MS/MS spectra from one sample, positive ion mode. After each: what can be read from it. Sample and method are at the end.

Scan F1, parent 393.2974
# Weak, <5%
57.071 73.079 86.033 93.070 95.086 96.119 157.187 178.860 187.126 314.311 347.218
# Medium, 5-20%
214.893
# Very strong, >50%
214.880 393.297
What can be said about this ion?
Unassigned. Retention time: 727 s.

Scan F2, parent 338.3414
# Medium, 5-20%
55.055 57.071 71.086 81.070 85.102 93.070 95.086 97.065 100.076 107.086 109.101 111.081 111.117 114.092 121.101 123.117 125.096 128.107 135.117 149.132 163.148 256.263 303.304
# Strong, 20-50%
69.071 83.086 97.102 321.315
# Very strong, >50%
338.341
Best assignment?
Lipid FA 22:1 amide (C22H43NO, [M+H]+), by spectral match. Retention time: 728 s.
Peak formulas, by exact mass: 55.055 C4H7+ | 57.071 C4H9+ | 69.071 C5H9+ | 71.086 C5H11+ | 81.070 C6H9+ | 83.086 C6H11+ | 85.102 C6H13+ | 93.070 C7H9+ | 95.086 C7H11+ | 97.065 C6H9O+ | 97.102 C7H13+ | 100.076 C5H10NO+ | 107.086 C8H11+ | 109.101 C8H13+ | 111.081 C7H11O+ | 111.117 C8H15+ | 114.092 C6H12NO+ | 121.101 C9H13+ | 123.117 C9H15+ | 125.096 C8H13O+ | 128.107 C7H14NO+ | 135.117 C10H15+ | 149.132 C11H17+ | 163.148 C12H19+ | 303.304 C22H39+ (H2O + NH3 lost) | 321.315 C22H41O+ (NH3 lost) | 338.341 precursor

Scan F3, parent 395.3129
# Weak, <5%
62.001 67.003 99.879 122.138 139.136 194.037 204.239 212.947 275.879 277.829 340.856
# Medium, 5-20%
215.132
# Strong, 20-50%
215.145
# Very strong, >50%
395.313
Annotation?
No confident match or formula. Retention time: 740 s.

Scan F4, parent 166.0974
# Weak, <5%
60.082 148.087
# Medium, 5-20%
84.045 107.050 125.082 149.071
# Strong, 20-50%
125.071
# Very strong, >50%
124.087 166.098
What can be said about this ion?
Ion C8H12N3O+, likely [M+H]+ of C8H11N3O; structure open. Retention time: 751 s.
Structure candidates for C8H11N3O [M+H]+, most likely first: N-(2,5-dimethylpyrimidin-4-yl)acetamide, CC(=O)Nc1nc(C)ncc1C (in silico) (0.09) | CC(=O)Nc1cnc(C)nc1C (in silico) (0.04) | CC(=O)Nc1nc(C)cnc1C (in silico) (0.04) | none of these (0.83)
Peak formulas, by exact mass: 84.045 C4H6NO+ (C4H6N2 lost) | 107.050 C7H7O+ (CH5N3 lost) | 124.087 C6H10N3+ (C2H2O lost) | 125.071 C6H9N2O+ (C2H3N lost) | 149.071 C8H9N2O+ (NH3 lost) | 166.098 precursor

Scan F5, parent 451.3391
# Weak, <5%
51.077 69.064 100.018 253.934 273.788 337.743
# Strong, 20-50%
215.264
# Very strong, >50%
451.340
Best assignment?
No confident match or formula. Retention time: 755 s.

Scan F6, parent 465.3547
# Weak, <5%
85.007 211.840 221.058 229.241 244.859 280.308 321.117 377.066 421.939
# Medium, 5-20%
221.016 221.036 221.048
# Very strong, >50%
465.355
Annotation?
Unknown. Retention time: 755 s.

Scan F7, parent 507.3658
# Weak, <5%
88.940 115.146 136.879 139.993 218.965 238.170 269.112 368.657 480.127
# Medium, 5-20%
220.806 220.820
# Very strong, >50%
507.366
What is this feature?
No annotation. Retention time: 759 s.

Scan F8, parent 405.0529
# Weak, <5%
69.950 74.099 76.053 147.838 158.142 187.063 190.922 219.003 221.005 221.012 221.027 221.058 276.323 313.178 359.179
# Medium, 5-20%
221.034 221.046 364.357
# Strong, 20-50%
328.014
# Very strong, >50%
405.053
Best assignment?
No annotation. Retention time: 762 s.

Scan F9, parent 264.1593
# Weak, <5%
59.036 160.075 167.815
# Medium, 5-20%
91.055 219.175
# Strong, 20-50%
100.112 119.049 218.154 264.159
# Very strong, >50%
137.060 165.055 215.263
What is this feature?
Ion C15H22NO3+, likely [M+H]+ of C15H21NO3; structure open. Retention time: 765 s.
Structure candidates for C15H21NO3 [M+H]+, most likely first: 2-(cyclohexylamino)-2-(4-hydroxyphenyl)propanoic acid, CC(NC1CCCCC1)(C(=O)O)c1ccc(O)cc1 (0.21) | none of these (0.79)
Peak formulas, by exact mass: 91.055 C7H7+ | 100.112 C6H14N+ | 119.049 C8H7O+ | 137.060 C8H9O2+ | 165.055 C9H9O3+ (C6H13N lost) | 218.154 C14H20NO+ (CH2O2 lost) | 264.159 precursor

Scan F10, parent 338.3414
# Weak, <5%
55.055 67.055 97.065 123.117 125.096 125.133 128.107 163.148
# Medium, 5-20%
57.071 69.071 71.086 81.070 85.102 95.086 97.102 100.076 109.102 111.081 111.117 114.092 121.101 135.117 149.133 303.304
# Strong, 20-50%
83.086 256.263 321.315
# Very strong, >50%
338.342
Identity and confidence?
C22H43NO, seen as [M+H]+: FA 22:1 amide. Retention time: 767 s.
Peak formulas, by exact mass: 55.055 C4H7+ | 57.071 C4H9+ | 67.055 C5H7+ | 69.071 C5H9+ | 71.086 C5H11+ | 81.070 C6H9+ | 83.086 C6H11+ | 85.102 C6H13+ | 95.086 C7H11+ | 97.065 C6H9O+ | 97.102 C7H13+ | 100.076 C5H10NO+ | 109.102 C8H13+ | 111.081 C7H11O+ | 111.117 C8H15+ | 114.092 C6H12NO+ | 121.101 C9H13+ | 123.117 C9H15+ | 125.096 C8H13O+ | 125.133 C9H17+ | 128.107 C7H14NO+ | 135.117 C10H15+ | 149.133 C11H17+ | 163.148 C12H19+ | 303.304 C22H39+ (H2O + NH3 lost) | 321.315 C22H41O+ (NH3 lost) | 338.342 precursor

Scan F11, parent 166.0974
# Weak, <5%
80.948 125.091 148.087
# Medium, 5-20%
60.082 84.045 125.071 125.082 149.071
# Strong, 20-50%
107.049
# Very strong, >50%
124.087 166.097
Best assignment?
Ion C8H12N3O+, likely [M+H]+ of C8H11N3O; structure open. Retention time: 790 s.
Structure candidates for C8H11N3O [M+H]+, most likely first: N-(2,5-dimethylpyrimidin-4-yl)acetamide, CC(=O)Nc1nc(C)ncc1C (in silico) (0.09) | CC(=O)Nc1cnc(C)nc1C (in silico) (0.04) | CC(=O)Nc1nc(C)cnc1C (in silico) (0.04) | none of these (0.83)
Peak formulas, by exact mass: 84.045 C4H6NO+ (C4H6N2 lost) | 107.049 C7H7O+ (CH5N3 lost) | 124.087 C6H10N3+ (C2H2O lost) | 125.071 C6H9N2O+ (C2H3N lost) | 149.071 C8H9N2O+ (NH3 lost) | 166.097 precursor

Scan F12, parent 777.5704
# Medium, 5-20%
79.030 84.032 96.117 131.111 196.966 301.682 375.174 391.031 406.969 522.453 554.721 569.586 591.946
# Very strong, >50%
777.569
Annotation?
No annotation. Retention time: 792 s.

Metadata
Source given for the study: environmental samples
Method: laboratory 8
Extract: PPL solid-phase extraction
Material: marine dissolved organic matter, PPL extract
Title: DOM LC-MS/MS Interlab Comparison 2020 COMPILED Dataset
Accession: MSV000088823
